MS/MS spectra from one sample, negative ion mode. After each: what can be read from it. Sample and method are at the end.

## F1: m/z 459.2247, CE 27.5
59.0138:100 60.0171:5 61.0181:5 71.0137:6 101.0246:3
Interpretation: Likely formula C22H36O10 ([M-H]-, ion C22H35O10-).
Peaks: 59.0138 = C2H3O2-; 71.0137 = C3H3O2-

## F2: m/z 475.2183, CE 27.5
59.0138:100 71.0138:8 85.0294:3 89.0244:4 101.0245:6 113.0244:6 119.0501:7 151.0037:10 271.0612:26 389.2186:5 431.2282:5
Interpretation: Likely formula C22H36O11 ([M-H]-, ion C22H35O11-).
Peaks: 59.0138 = C2H3O2-; 71.0138 = C3H3O2-; 101.0245 = C4H5O3-; 113.0244 = C5H5O3-; 119.0501 = C8H7O-; 389.2186 = C19H33O8- loss of C3H2O3; 431.2282 = C21H35O9- loss of CO2

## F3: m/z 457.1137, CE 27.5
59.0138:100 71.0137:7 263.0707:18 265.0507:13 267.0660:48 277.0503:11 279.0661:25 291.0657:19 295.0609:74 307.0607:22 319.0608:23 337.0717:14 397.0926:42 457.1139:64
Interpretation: The ion is C23H21O10-.
Peaks: 59.0138 = C2H3O2-; 71.0137 = C3H3O2-; 263.0707 = C17H11O3-; 265.0507 = C16H9O4-; 267.0660 = C16H11O4-; 277.0503 = C17H9O4-; 279.0661 = C17H11O4-; 291.0657 = C18H11O4-; 295.0609 = C17H11O5-; 307.0607 = C18H11O5-; 319.0608 = C19H11O5-; 337.0717 = C19H13O6-; 397.0926 = C21H17O8- loss of C2H4O2; 457.1139 = precursor

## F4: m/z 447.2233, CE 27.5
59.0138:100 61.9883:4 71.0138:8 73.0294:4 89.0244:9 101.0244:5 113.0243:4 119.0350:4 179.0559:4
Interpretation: The ion is C21H35O10-.
Peaks: 59.0138 = C2H3O2-; 71.0138 = C3H3O2-; 89.0244 = C3H5O3-; 101.0244 = C4H5O3-

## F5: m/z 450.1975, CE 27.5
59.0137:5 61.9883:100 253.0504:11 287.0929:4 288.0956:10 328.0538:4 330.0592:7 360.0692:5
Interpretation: Not annotated.

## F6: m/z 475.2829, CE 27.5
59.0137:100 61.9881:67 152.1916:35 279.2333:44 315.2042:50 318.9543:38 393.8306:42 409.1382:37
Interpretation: No confident match or formula.

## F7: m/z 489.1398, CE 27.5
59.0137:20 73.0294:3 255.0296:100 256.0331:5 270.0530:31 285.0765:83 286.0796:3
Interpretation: Likely formula C24H26O11 ([M-H]-, ion C24H25O11-). Class: Isoflavonoids.
Peaks: 59.0137 = C2H3O2-; 270.0530 = C15H10O5-•; 285.0765 = C16H13O5-

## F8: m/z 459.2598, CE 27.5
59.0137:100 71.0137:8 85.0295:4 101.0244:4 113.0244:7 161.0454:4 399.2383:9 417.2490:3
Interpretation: Likely formula C23H40O9 ([M-H]-, ion C23H39O9-).
Peaks: 59.0137 = C2H3O2-; 71.0137 = C3H3O2-; 113.0244 = C5H5O3-; 399.2383 = C21H35O7- loss of C2H4O2

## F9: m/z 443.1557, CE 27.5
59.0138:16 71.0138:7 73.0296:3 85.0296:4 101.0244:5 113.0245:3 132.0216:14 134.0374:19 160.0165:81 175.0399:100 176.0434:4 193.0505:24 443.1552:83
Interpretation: Likely formula C20H28O11 ([M-H]-, ion C20H27O11-).
Peaks: 59.0138 = C2H3O2-; 71.0138 = C3H3O2-; 101.0244 = C4H5O3-; 134.0374 = C8H6O2-•; 175.0399 = C10H7O3-; 193.0505 = C10H9O4-; 443.1552 = precursor

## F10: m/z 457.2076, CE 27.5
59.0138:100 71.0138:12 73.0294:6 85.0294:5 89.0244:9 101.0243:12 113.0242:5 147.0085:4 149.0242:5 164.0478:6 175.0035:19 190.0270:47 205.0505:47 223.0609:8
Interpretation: Best ion formula, uncertain: C22H33O10-.
Peaks: 59.0138 = C2H3O2-; 71.0138 = C3H3O2-; 73.0294 = C3H5O2-; 85.0294 = C4H5O2-; 89.0244 = C3H5O3-; 101.0243 = C4H5O3-; 113.0242 = C5H5O3-; 149.0242 = C8H5O3-; 190.0270 = C10H6O4-•; 205.0505 = C11H9O4-; 223.0609 = C11H11O5-

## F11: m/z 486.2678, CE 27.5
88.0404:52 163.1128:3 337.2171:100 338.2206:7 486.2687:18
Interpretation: Unknown.

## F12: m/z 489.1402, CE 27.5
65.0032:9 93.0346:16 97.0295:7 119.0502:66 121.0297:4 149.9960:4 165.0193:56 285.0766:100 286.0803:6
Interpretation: Likely formula C24H26O11 ([M-H]-, ion C24H25O11-). Class: Flavonoids.
Peaks: 65.0032 = C4HO-; 93.0346 = C6H5O-; 97.0295 = C5H5O2-; 119.0502 = C8H7O-; 165.0193 = C8H5O4-; 285.0766 = C16H13O5-
Chance of each structure for C24H26O11 [M-H]-: COc1cc(O)c2c(c1)OC(c1ccccc1OC1OC(COC(C)=O)C(O)C(O)C1O)CC2=O 0.09; COc1cc(O)c2c(c1)OC(c1ccc(OC3OC(CO)C(O)C(O)C3OC(C)=O)cc1)CC2=O (in silico) 0.04; none of these 0.87

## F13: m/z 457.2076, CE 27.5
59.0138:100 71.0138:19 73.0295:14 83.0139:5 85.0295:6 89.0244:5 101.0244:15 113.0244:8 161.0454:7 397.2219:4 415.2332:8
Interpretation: The ion is C22H33O10-.
Peaks: 59.0138 = C2H3O2-; 71.0138 = C3H3O2-; 73.0295 = C3H5O2-; 83.0139 = C4H3O2-; 85.0295 = C4H5O2-; 89.0244 = C3H5O3-; 101.0244 = C4H5O3-; 113.0244 = C5H5O3-; 161.0454 = C6H9O5-
Chance of each structure for C21H32O8 [M+HCOO]-: CC(=O)OCC1OC(OC(C)C=CC2C(C)=CC(=O)CC2(C)C)C(O)C(O)C1O 0.43; CC(=O)OC1C(OC(C)C=CC2C(C)=CC(=O)CC2(C)C)OC(CO)C(O)C1O (in silico) 0.03; none of these 0.54

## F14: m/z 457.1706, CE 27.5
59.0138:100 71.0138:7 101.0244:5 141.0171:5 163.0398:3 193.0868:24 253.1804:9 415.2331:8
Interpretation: The ion is C21H29O11-.
Peaks: 59.0138 = C2H3O2-; 71.0138 = C3H3O2-; 101.0244 = C4H5O3-; 193.0868 = C11H13O3-; 253.1804 = C15H25O3-

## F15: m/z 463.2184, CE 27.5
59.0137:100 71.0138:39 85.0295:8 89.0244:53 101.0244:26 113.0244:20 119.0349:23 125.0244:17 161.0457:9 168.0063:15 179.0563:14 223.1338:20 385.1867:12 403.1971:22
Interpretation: The ion is C21H35O11-.
Peaks: 59.0137 = C2H3O2-; 71.0138 = C3H3O2-; 85.0295 = C4H5O2-; 89.0244 = C3H5O3-; 101.0244 = C4H5O3-; 113.0244 = C5H5O3-; 119.0349 = C4H7O4-; 125.0244 = C6H5O3-; 161.0457 = C6H9O5-; 168.0063 = C7H4O5-•; 179.0563 = C6H11O6-; 223.1338 = C13H19O3-; 385.1867 = C19H29O8- loss of C2H6O3; 403.1971 = C19H31O9- loss of C2H4O2

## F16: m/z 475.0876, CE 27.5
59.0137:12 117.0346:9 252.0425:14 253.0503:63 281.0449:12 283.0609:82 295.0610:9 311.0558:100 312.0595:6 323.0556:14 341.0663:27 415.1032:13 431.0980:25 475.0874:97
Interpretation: Likely formula C22H20O12 ([M-H]-, ion C22H19O12-).
Peaks: 59.0137 = C2H3O2-; 117.0346 = C8H5O-; 252.0425 = C15H8O4-•; 253.0503 = C15H9O4-; 281.0449 = C16H9O5-; 283.0609 = C16H11O5-; 295.0610 = C17H11O5-; 311.0558 = C17H11O6-; 323.0556 = C18H11O6-; 341.0663 = C18H13O7-; 431.0980 = C21H19O10- loss of CO2; 475.0874 = precursor

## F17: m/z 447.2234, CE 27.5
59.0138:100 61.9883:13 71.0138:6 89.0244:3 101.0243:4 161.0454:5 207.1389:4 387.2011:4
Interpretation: The ion is C21H35O10-.
Peaks: 59.0138 = C2H3O2-; 71.0138 = C3H3O2-; 101.0243 = C4H5O3-; 161.0454 = C6H9O5-

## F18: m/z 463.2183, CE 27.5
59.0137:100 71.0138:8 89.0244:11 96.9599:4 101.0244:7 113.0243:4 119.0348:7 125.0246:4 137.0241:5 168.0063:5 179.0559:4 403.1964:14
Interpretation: The ion is C21H35O11-.
Peaks: 59.0137 = C2H3O2-; 71.0138 = C3H3O2-; 89.0244 = C3H5O3-; 101.0244 = C4H5O3-; 119.0348 = C4H7O4-; 125.0246 = C6H5O3-; 137.0241 = C7H5O3-; 403.1964 = C19H31O9- loss of C2H4O2

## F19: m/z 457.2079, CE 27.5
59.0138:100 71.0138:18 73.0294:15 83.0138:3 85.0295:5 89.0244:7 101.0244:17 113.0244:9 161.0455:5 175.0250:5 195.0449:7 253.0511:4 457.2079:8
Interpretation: The ion is C22H33O10-.
Peaks: 59.0138 = C2H3O2-; 71.0138 = C3H3O2-; 73.0294 = C3H5O2-; 85.0295 = C4H5O2-; 89.0244 = C3H5O3-; 101.0244 = C4H5O3-; 113.0244 = C5H5O3-; 161.0455 = C6H9O5-; 175.0250 = C6H7O6-; 195.0449 = C13H7O2-; 457.2079 = precursor
Chance of each structure for C21H32O8 [M+HCOO]-: CC(=O)OCC1OC(OC(C)C=CC2C(C)=CC(=O)CC2(C)C)C(O)C(O)C1O 0.43; CC(=O)OC1C(OC(C)C=CC2C(C)=CC(=O)CC2(C)C)OC(CO)C(O)C1O (in silico) 0.03; none of these 0.54

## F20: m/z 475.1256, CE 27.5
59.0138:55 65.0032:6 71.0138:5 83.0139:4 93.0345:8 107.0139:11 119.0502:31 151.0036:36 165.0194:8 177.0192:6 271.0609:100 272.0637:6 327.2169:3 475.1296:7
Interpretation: Likely formula C23H24O11 ([M-H]-, ion C23H23O11-).
Peaks: 59.0138 = C2H3O2-; 65.0032 = C4HO-; 71.0138 = C3H3O2-; 93.0345 = C6H5O-; 119.0502 = C8H7O-; 165.0194 = C8H5O4-; 177.0192 = C9H5O4-; 271.0609 = C15H11O5-; 475.1296 = precursor

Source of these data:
Organism listed for the study: Erythrina variegata
Mass spectrometer: Q Exactive
Dataset: Reference metabolome of Erythrina variegata, several tissues, redundant spectra removed
